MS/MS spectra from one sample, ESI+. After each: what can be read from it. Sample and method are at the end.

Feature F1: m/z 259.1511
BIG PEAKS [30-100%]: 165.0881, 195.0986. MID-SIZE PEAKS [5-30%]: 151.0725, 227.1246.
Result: Likely formula C9H18N6O3 ([M+H]+, ion C9H19N6O3+). Likely class: Triazines. (p = 0.97). Eluted at 3.6 min.
Ranked candidates for C9H18N6O3 [M+H]+: COCNc1nc(NCOC)nc(NCOC)n1 (45%); COCNc1nc(N)nc(N(COC)COC)n1 (24%); something else (31%)
Peaks: 165.0881 C6H9N6+ (loss of C3H10O3); 195.0986 C7H11N6O+ (loss of C2H8O2); 227.1246 C8H15N6O2+ (loss of CH4O)

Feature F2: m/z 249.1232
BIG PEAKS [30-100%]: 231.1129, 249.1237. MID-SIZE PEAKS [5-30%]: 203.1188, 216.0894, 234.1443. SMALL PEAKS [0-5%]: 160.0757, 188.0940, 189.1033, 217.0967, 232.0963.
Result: Likely formula C13H16N2O3 ([M+H]+, ion C13H17N2O3+). (p = 0.72). Eluted at 3.6 min.
Ranked candidates for C13H16N2O3 [M+H]+: CC1=C(N2CC2)C(=O)C(CCO)=C(N2CC2)C1=O (7%); Cc1c(CO)c2c(n1C)C(=O)C=C(N(C)C)C2=O (7%); something else (86%)
Peaks: 203.1188 C12H15N2O+ (loss of CH2O2); 217.0967 C12H13N2O2+ (loss of CH4O); 231.1129 C13H15N2O2+ (loss of H2O); 249.1237 precursor

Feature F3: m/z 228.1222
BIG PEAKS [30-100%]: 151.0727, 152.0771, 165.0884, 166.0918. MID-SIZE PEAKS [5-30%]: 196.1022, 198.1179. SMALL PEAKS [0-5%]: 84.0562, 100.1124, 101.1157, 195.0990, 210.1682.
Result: Not annotated. Eluted at 3.7 min.

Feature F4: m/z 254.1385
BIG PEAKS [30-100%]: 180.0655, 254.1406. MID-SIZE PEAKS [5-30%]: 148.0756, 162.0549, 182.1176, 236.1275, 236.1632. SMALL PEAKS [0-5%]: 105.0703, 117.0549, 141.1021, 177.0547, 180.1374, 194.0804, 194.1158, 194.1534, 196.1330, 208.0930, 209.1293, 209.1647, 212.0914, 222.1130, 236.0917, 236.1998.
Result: Likely formula C13H19NO4 ([M+H]+, ion C13H20NO4+). (p = 0.94). Eluted at 3.7 min.
Peaks: 148.0756 C9H10NO+ (loss of C4H10O3); 180.0655 C9H10NO3+ (loss of C4H10O); 182.1176 C10H16NO2+ (loss of C3H4O2); 196.1330 C11H18NO2+ (loss of C2H2O2); 236.1275 C13H18NO3+ (loss of H2O); 254.1406 precursor

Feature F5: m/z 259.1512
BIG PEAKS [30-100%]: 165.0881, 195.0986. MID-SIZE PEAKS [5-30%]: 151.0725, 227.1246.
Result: Likely formula C9H18N6O3 ([M+H]+, ion C9H19N6O3+). Likely class: Triazines. (p = 0.97). Eluted at 3.7 min.
Ranked candidates for C9H18N6O3 [M+H]+: COCNc1nc(NCOC)nc(NCOC)n1 (45%); COCNc1nc(N)nc(N(COC)COC)n1 (24%); something else (31%)
Peaks: 165.0881 C6H9N6+ (loss of C3H10O3); 195.0986 C7H11N6O+ (loss of C2H8O2); 227.1246 C8H15N6O2+ (loss of CH4O)

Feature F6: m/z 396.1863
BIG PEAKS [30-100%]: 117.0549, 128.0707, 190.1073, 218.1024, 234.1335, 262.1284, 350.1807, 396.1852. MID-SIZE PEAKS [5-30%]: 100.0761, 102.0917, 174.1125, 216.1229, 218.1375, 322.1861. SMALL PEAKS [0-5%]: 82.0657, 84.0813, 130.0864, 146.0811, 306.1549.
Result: Composition C16H30NO10+; not identified further. Likely class: Carboxylic acids and derivatives. (p = 0.99). Eluted at 3.7 min.
Peaks: 100.0761 C5H10NO+; 102.0917 C5H12NO+; 117.0549 C5H9O3+; 128.0707 C6H10NO2+; 174.1125 C8H16NO3+; 190.1073 C8H16NO4+; 216.1229 C10H18NO4+ (loss of C6H12O6); 218.1024 C9H16NO5+ (loss of C7H14O5); 234.1335 C10H20NO5+ (loss of C6H10O5); 262.1284 C11H20NO6+ (loss of C5H10O4); 322.1861 C14H28NO7+ (loss of C2H2O3); 350.1807 C15H28NO8+ (loss of CH2O2); 396.1852 precursor

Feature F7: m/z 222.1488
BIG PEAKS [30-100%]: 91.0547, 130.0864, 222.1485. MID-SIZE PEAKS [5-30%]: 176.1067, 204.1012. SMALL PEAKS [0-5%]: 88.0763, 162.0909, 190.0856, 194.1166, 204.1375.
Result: Composition C13H20NO2+; not identified further. (p = 1.00). Eluted at 3.7 min.
Peaks: 91.0547 C7H7+ (loss of C6H13NO2); 130.0864 C6H12NO2+ (loss of C7H8); 176.1067 C11H14NO+ (loss of C2H6O); 222.1485 precursor

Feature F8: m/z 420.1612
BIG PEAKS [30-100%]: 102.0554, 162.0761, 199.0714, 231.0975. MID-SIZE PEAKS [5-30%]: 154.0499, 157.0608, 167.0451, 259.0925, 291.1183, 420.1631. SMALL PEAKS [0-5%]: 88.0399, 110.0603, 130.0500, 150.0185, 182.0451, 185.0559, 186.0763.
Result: Likely formula C16H25N3O10 ([M+H]+, ion C16H26N3O10+). (p = 0.99). Eluted at 3.8 min.
Peaks: 88.0399 C3H6NO2+; 102.0554 C4H8NO2+; 154.0499 C7H8NO3+; 157.0608 C6H9N2O3+; 162.0761 C6H12NO4+; 167.0451 C7H7N2O3+; 199.0714 C8H11N2O4+; 231.0975 C9H15N2O5+ (loss of C7H11NO5); 259.0925 C10H15N2O6+ (loss of C6H11NO4); 291.1183 C11H19N2O7+ (loss of C5H7NO3); 420.1631 precursor

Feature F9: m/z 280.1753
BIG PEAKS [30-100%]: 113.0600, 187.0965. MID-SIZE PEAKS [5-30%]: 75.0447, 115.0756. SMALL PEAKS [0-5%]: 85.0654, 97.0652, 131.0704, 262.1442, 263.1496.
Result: Likely formula C12H22O6 ([M+NH4]+, ion C12H26NO6+). (p = 0.98). Eluted at 3.8 min.
Peaks: 75.0447 C3H7O2+; 85.0654 C5H9O+ (loss of C7H17NO5); 113.0600 C6H9O2+ (loss of C6H17NO4); 115.0756 C6H11O2+ (loss of C6H15NO4); 187.0965 C9H15O4+ (loss of C3H11NO2)

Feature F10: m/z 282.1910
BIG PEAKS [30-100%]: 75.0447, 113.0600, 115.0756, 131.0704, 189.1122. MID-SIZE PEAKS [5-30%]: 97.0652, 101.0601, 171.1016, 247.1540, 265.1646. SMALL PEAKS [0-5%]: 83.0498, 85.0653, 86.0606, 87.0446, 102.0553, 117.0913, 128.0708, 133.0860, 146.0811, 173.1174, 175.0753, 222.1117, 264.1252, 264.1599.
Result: Likely formula C12H24O6 ([M+NH4]+, ion C12H28NO6+). (p = 0.99). Eluted at 3.8 min.
Peaks: 75.0447 C3H7O2+; 87.0446 C4H7O2+ (loss of C8H21NO4); 97.0652 C6H9O+ (loss of C6H19NO5); 101.0601 C5H9O2+ (loss of C7H19NO4); 113.0600 C6H9O2+ (loss of C6H19NO4); 115.0756 C6H11O2+ (loss of C6H17NO4); 131.0704 C6H11O3+ (loss of C6H17NO3); 171.1016 C9H15O3+ (loss of C3H13NO3); 189.1122 C9H17O4+ (loss of C3H11NO2); 247.1540 C12H23O5+ (loss of H2O + NH3); 265.1646 C12H25O6+ (loss of NH3)

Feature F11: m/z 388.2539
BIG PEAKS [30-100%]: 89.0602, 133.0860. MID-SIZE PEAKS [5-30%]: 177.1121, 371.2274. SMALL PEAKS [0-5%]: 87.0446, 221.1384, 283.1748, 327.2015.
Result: Octaethylene glycol, OCCOCCOCCOCCOCCOCCOCCOCCO; C16H34O9, [M+NH4]+. No standard was run. Likely class: Organooxygen compounds. (p = 0.91). Eluted at 3.9 min.
Ranked candidates for C16H34O9 [M+NH4]+: Octaethylene glycol, OCCOCCOCCOCCOCCOCCOCCOCCO (91%); something else (9%)
Peaks: 87.0446 C4H7O2+; 89.0602 C4H9O2+ from *CCOCCO; 133.0860 C6H13O3+ from *CCOCCOCCO; 177.1121 C8H17O4+ from *CCOCCOCCOCCO; 371.2274 C16H35O9+ (loss of NH3)

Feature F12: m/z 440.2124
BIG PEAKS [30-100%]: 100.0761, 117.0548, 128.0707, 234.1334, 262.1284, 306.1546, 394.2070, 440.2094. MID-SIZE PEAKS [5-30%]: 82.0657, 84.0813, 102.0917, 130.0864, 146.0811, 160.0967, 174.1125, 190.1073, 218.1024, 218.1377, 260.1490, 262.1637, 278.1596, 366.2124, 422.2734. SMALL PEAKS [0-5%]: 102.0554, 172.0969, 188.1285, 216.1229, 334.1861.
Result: No confident match or formula. Eluted at 4.0 min.

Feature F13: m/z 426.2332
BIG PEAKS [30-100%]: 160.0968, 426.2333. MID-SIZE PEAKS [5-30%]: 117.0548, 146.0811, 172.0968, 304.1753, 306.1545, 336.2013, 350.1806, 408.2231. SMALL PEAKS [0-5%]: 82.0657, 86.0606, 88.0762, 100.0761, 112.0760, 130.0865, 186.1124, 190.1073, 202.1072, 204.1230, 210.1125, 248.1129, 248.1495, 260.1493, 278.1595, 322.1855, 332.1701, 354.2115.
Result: Ion formula probably C18H36NO10+. (p = 0.75). Eluted at 4.1 min.
Peaks: 86.0606 C4H8NO+; 100.0761 C5H10NO+; 112.0760 C6H10NO+; 117.0548 C5H9O3+; 146.0811 C6H12NO3+; 160.0968 C7H14NO3+; 172.0968 C8H14NO3+; 186.1124 C9H16NO3+; 204.1230 C9H18NO4+; 248.1129 C10H18NO6+ (loss of C8H18O4); 278.1595 C12H24NO6+ (loss of C6H12O4); 304.1753 C14H26NO6+ (loss of C4H10O4); 306.1545 C13H24NO7+ (loss of C5H12O3); 322.1855 C14H28NO7+ (loss of C4H8O3); 332.1701 C15H26NO7+ (loss of C3H10O3); 336.2013 C15H30NO7+ (loss of C3H6O3); 350.1806 C15H28NO8+ (loss of C3H8O2); 408.2231 C18H34NO9+ (loss of H2O); 426.2333 precursor

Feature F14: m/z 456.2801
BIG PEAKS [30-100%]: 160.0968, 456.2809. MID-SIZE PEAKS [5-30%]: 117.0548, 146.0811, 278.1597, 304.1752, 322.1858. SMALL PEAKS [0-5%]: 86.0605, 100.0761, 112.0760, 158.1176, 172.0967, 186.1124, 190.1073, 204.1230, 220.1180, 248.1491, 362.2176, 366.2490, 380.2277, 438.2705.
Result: Ion formula probably C20H42NO10+. (p = 0.80). Eluted at 4.1 min.
Peaks: 86.0605 C4H8NO+; 117.0548 C5H9O3+; 146.0811 C6H12NO3+; 160.0968 C7H14NO3+; 172.0967 C8H14NO3+; 186.1124 C9H16NO3+; 190.1073 C8H16NO4+; 204.1230 C9H18NO4+; 278.1597 C12H24NO6+ (loss of C8H18O4); 322.1858 C14H28NO7+ (loss of C6H14O3); 366.2490 C17H36NO7+ (loss of C3H6O3); 380.2277 C17H34NO8+ (loss of C3H8O2); 438.2705 C20H40NO9+ (loss of H2O); 456.2809 precursor

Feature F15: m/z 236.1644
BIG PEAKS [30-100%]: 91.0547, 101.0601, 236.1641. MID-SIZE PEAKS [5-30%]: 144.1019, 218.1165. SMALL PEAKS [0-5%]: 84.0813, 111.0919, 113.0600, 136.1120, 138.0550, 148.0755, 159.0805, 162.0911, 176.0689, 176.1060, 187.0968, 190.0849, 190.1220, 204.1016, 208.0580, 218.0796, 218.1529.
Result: Composition C14H22NO2+; not identified further. (p = 0.99). Eluted at 4.1 min.
Ranked candidates: benzyl-(4-methoxy-4-oxobutyl)-dimethylazanium, COC(=O)CCC[N+](C)(C)Cc1ccccc1 as [M]+ (24%); 5-(1-phenylpropan-2-ylamino)pentanoic acid, CC(Cc1ccccc1)NCCCCC(=O)O as [M+H]+ (5%); something else (71%)
Peaks: 91.0547 C7H7+ (loss of C7H15NO2); 101.0601 C5H9O2+ (loss of C9H13N); 113.0600 C6H9O2+ (loss of C8H13N); 144.1019 C7H14NO2+ (loss of C7H8); 236.1641 precursor

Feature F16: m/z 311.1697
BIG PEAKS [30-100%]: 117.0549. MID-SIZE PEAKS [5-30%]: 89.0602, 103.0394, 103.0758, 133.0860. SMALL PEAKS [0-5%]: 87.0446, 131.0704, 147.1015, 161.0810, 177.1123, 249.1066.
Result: Composition C13H27O8+; not identified further. Likely class: Carboxylic acids and derivatives. (p = 1.00). Eluted at 4.1 min.
Peaks: 87.0446 C4H7O2+; 89.0602 C4H9O2+; 103.0394 C4H7O3+; 103.0758 C5H11O2+; 117.0549 C5H9O3+ (loss of C8H18O5); 133.0860 C6H13O3+ (loss of C7H14O5)

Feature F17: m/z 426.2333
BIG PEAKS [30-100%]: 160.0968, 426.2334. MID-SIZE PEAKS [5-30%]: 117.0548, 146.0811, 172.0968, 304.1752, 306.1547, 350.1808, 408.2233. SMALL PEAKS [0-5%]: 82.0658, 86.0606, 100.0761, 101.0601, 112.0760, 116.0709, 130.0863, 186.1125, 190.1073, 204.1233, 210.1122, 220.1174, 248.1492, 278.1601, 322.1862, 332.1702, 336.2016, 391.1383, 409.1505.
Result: Ion formula probably C18H36NO10+. (p = 0.75). Eluted at 4.2 min.
Peaks: 86.0606 C4H8NO+; 100.0761 C5H10NO+; 112.0760 C6H10NO+; 117.0548 C5H9O3+; 146.0811 C6H12NO3+; 160.0968 C7H14NO3+; 172.0968 C8H14NO3+; 186.1125 C9H16NO3+; 204.1233 C9H18NO4+; 278.1601 C12H24NO6+ (loss of C6H12O4); 304.1752 C14H26NO6+ (loss of C4H10O4); 306.1547 C13H24NO7+ (loss of C5H12O3); 322.1862 C14H28NO7+ (loss of C4H8O3); 332.1702 C15H26NO7+ (loss of C3H10O3); 336.2016 C15H30NO7+ (loss of C3H6O3); 350.1808 C15H28NO8+ (loss of C3H8O2); 408.2233 C18H34NO9+ (loss of H2O); 426.2334 precursor

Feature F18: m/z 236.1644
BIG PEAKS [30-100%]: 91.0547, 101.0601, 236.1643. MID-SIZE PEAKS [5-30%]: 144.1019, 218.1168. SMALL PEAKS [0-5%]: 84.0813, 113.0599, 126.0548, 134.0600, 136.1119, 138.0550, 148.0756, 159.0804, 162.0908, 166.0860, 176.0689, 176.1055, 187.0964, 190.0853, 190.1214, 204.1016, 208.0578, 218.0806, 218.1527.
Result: Composition C14H22NO2+; not identified further. (p = 0.99). Eluted at 4.2 min.
Ranked candidates: benzyl-(4-methoxy-4-oxobutyl)-dimethylazanium, COC(=O)CCC[N+](C)(C)Cc1ccccc1 as [M]+ (24%); 5-(1-phenylpropan-2-ylamino)pentanoic acid, CC(Cc1ccccc1)NCCCCC(=O)O as [M+H]+ (5%); something else (71%)
Peaks: 91.0547 C7H7+ (loss of C7H15NO2); 101.0601 C5H9O2+ (loss of C9H13N); 113.0599 C6H9O2+ (loss of C8H13N); 144.1019 C7H14NO2+ (loss of C7H8); 236.1643 precursor

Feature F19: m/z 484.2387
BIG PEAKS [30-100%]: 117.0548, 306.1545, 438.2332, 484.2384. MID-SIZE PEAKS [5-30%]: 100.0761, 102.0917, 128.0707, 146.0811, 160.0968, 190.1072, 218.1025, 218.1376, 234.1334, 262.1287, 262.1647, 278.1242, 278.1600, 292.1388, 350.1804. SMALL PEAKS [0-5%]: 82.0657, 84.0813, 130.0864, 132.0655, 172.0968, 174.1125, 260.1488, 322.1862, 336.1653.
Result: Likely formula C20H37NO12 ([M+H]+, ion C20H38NO12+). Likely class: Carboxylic acids and derivatives. (p = 0.96). Eluted at 4.2 min.
Peaks: 82.0657 C5H8N+; 84.0813 C5H10N+; 100.0761 C5H10NO+; 102.0917 C5H12NO+; 117.0548 C5H9O3+; 128.0707 C6H10NO2+; 130.0864 C6H12NO2+; 132.0655 C5H10NO3+; 146.0811 C6H12NO3+; 160.0968 C7H14NO3+; 172.0968 C8H14NO3+; 174.1125 C8H16NO3+; 190.1072 C8H16NO4+; 218.1025 C9H16NO5+; 234.1334 C10H20NO5+; 260.1488 C12H22NO5+; 262.1287 C11H20NO6+; 262.1647 C12H24NO5+; 278.1242 C11H20NO7+; 278.1600 C12H24NO6+; 292.1388 C12H22NO7+ (loss of C8H16O5); 306.1545 C13H24NO7+ (loss of C7H14O5); 322.1862 C14H28NO7+ (loss of C6H10O5); 336.1653 C14H26NO8+ (loss of C6H12O4); 350.1804 C15H28NO8+ (loss of C5H10O4); 438.2332 C19H36NO10+ (loss of CH2O2); 484.2384 precursor

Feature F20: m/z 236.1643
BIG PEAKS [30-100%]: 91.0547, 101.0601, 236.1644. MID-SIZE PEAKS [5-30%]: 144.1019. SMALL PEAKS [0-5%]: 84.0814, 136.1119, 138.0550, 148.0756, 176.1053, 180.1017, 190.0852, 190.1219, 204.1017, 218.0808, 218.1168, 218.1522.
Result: Composition C14H22NO2+; not identified further. (p = 0.99). Eluted at 4.3 min.
Ranked candidates: benzyl-(4-methoxy-4-oxobutyl)-dimethylazanium, COC(=O)CCC[N+](C)(C)Cc1ccccc1 as [M]+ (24%); 5-(1-phenylpropan-2-ylamino)pentanoic acid, CC(Cc1ccccc1)NCCCCC(=O)O as [M+H]+ (5%); something else (71%)
Peaks: 91.0547 C7H7+ (loss of C7H15NO2); 101.0601 C5H9O2+ (loss of C9H13N); 144.1019 C7H14NO2+ (loss of C7H8); 148.0756 C9H10NO+ (loss of C5H12O); 236.1644 precursor

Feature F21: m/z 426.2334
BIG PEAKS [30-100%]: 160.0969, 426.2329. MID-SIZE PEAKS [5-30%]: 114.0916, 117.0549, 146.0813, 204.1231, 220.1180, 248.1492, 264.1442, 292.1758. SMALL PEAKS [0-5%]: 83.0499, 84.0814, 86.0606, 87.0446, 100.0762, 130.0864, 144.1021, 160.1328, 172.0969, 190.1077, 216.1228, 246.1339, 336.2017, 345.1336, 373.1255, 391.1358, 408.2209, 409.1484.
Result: The ion is best explained as C18H36NO10+. Eluted at 4.4 min.
Peaks: 83.0499 C5H7O+; 87.0446 C4H7O2+; 117.0549 C5H9O3+; 160.0969 C7H14NO3+; 160.1328 C8H18NO2+; 172.0969 C8H14NO3+; 190.1077 C8H16NO4+; 204.1231 C9H18NO4+; 216.1228 C10H18NO4+; 220.1180 C9H18NO5+; 246.1339 C11H20NO5+ (loss of C7H16O5); 248.1492 C11H22NO5+ (loss of C7H14O5); 264.1442 C11H22NO6+ (loss of C7H14O4); 292.1758 C13H26NO6+ (loss of C5H10O4); 336.2017 C15H30NO7+ (loss of C3H6O3); 426.2329 precursor

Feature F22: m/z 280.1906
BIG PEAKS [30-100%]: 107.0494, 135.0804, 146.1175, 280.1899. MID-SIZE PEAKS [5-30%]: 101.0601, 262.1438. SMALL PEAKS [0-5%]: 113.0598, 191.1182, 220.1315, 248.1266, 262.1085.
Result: Likely formula C16H25NO3 ([M+H]+, ion C16H26NO3+). (p = 0.91). Eluted at 4.4 min.
Peaks: 101.0601 C5H9O2+ (loss of C11H17NO); 107.0494 C7H7O+ (loss of C9H19NO2); 135.0804 C9H11O+ (loss of C7H15NO2); 146.1175 C7H16NO2+ (loss of C9H10O); 280.1899 precursor

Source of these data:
Source given for the study: environmental samples
MS platform: Q Exactive
Preparation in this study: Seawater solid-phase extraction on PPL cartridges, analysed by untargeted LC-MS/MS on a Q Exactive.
Material: coastal sea water DOM
Extract: PPL solid-phase extraction
Project: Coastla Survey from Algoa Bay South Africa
